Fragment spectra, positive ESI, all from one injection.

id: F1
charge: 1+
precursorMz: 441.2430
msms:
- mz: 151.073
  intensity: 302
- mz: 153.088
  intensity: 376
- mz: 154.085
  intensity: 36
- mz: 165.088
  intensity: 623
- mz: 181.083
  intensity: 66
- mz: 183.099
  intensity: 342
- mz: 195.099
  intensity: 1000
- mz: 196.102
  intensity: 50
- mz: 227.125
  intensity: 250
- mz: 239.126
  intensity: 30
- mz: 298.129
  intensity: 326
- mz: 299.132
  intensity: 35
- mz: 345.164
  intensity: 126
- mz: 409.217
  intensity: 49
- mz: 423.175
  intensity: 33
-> Not annotated. It comes off at 2.9 min.

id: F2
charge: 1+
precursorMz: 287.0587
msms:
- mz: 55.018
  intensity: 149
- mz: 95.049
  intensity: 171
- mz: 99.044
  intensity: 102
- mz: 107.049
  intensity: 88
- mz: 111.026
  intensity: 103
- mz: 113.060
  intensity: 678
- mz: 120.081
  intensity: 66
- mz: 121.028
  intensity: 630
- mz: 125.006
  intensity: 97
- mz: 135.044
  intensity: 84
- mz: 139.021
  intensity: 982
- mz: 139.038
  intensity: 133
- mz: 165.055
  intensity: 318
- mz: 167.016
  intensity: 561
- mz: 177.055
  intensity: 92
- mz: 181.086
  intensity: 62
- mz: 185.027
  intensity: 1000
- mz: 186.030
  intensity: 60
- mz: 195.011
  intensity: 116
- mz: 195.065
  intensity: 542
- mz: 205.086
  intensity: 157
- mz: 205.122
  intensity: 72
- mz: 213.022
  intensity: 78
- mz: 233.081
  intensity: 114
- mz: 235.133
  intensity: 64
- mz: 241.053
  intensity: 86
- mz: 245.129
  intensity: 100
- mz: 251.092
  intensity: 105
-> Tentative composition C12H15O6S+. Confidence 0.83. It comes off at 3.1 min.
Peak formulas, by exact mass: 241.053: C11H13O4S+ (CH2O2 lost); 213.022: C9H9O4S+ (C3H6O2 lost); 205.086: C12H13O3+ (H2O3S lost); 195.065: C10H11O4+ (C2H4O2S lost); 195.011: C9H7O3S+ (C3H8O3 lost); 185.027: C8H9O3S+ (C4H6O3 lost); 181.086: C10H13O3+ (C2H2O3S lost); 177.055: C10H9O3+ (C2H6O3S lost); 167.016: C8H7O2S+ (C4H8O4 lost); 165.055: C9H9O3+ (C3H6O3S lost); 139.021: C7H7OS+ (C5H8O5 lost); 135.044: C8H7O2+ (C4H8O4S lost); 125.006: C6H5OS+ (C6H10O5 lost); 121.028: C7H5O2+ (C5H10O4S lost); 113.060: C6H9O2+ (C6H6O4S lost); 111.026: C6H7S+ (C6H8O6 lost); 107.049: C7H7O+ (C5H8O5S lost); 99.044: C5H7O2+ (C7H8O4S lost); 95.049: C6H7O+ (C6H8O5S lost); 55.018: C3H3O+

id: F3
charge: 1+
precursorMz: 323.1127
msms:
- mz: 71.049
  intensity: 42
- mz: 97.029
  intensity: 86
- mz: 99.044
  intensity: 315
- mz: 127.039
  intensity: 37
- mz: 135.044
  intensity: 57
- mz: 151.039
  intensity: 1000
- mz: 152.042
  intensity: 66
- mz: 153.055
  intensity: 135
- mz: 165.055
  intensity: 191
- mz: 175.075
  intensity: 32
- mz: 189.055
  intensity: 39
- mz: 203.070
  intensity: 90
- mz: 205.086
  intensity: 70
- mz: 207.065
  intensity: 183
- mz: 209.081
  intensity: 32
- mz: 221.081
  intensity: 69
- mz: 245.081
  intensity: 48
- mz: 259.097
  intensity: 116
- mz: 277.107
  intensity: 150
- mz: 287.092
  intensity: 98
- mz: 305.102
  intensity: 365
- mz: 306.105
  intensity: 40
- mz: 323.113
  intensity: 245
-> Ion formula C16H19O7+; adduct and structure open. Confidence 1.00. It comes off at 3.0 min.
Peak formulas, by exact mass: 323.113: C16H19O7+ precursor; 305.102: C16H17O6+ (H2O lost); 287.092: C16H15O5+ (2 H2O lost); 277.107: C15H17O5+ (CH2O2 lost); 259.097: C15H15O4+ (CH2O2 + H2O lost); 245.081: C14H13O4+ (C2H6O3 lost); 221.081: C12H13O4+ (C4H6O3 lost); 207.065: C11H11O4+ (C5H8O3 lost); 205.086: C12H13O3+ (C4H6O4 lost); 203.070: C12H11O3+ (C4H8O4 lost); 165.055: C9H9O3+ (C7H10O4 lost); 153.055: C8H9O3+ (C8H10O4 lost); 151.039: C8H7O3+ (C8H12O4 lost); 135.044: C8H7O2+ (C8H12O5 lost); 99.044: C5H7O2+; 97.029: C5H5O2+; 71.049: C4H7O+

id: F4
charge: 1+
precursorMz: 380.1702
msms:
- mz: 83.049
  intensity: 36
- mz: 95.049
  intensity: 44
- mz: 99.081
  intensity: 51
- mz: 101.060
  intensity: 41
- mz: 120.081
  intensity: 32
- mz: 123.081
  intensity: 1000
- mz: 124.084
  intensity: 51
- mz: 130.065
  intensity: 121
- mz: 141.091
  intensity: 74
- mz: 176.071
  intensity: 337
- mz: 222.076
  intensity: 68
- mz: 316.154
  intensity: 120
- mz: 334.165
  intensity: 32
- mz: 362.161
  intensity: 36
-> C19H26NO7+; most likely C19H25NO7 as [M+H]+. No structure assigned. Confidence 0.92. It comes off at 3.0 min.
Peak formulas, by exact mass: 316.154: C18H22NO4+ (CH2O2 + H2O lost); 222.076: C11H12NO4+ (C8H14O3 lost); 176.071: C10H10NO2+; 141.091: C8H13O2+; 130.065: C9H8N+; 123.081: C8H11O+; 101.060: C5H9O2+; 99.081: C6H11O+; 95.049: C6H7O+

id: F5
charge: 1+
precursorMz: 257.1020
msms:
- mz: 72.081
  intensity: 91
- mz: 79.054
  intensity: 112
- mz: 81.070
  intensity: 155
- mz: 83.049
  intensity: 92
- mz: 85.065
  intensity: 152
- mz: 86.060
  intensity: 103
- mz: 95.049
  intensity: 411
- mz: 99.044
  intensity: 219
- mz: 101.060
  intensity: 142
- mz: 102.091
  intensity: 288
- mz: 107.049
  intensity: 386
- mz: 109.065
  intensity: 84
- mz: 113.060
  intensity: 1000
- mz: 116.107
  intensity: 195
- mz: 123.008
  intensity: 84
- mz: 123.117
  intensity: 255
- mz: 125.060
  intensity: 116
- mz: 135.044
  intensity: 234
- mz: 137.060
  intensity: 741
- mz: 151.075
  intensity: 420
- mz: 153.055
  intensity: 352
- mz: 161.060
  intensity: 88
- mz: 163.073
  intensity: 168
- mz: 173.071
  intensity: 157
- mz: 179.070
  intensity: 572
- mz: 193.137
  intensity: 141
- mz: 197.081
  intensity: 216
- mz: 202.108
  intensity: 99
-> C12H17O6+; most likely C12H16O6 as [M+H]+. No structure assigned. Confidence 0.93. It comes off at 2.9 min.
Peak formulas, by exact mass: 197.081: C10H13O4+ (C2H4O2 lost); 179.070: C10H11O3+ (C2H6O3 lost); 161.060: C10H9O2+ (C2H8O4 lost); 153.055: C8H9O3+ (C4H8O3 lost); 151.075: C9H11O2+ (C3H6O4 lost); 137.060: C8H9O2+ (C4H8O4 lost); 135.044: C8H7O2+ (C4H10O4 lost); 125.060: C7H9O2+ (C5H8O4 lost); 123.117: C9H15+ (C3H2O6 lost); 113.060: C6H9O2+ (C6H8O4 lost); 109.065: C7H9O+ (C5H8O5 lost); 107.049: C7H7O+ (C5H10O5 lost); 101.060: C5H9O2+ (C7H8O4 lost); 99.044: C5H7O2+ (C7H10O4 lost); 95.049: C6H7O+ (C6H10O5 lost); 85.065: C5H9O+ (C7H8O5 lost); 83.049: C5H7O+ (C7H10O5 lost); 81.070: C6H9+ (C6H8O6 lost); 79.054: C6H7+ (C6H10O6 lost)

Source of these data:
Sample origin: Alternaria
MS platform: Q Exactive
Time: 3 weeks
Extract: ethyl acetate
Method: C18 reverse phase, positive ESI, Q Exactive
Material: fungal culture extract
Dataset: Chemical and Genetic Fungal Diversity
Tags: LCMS, ALTERNARIA
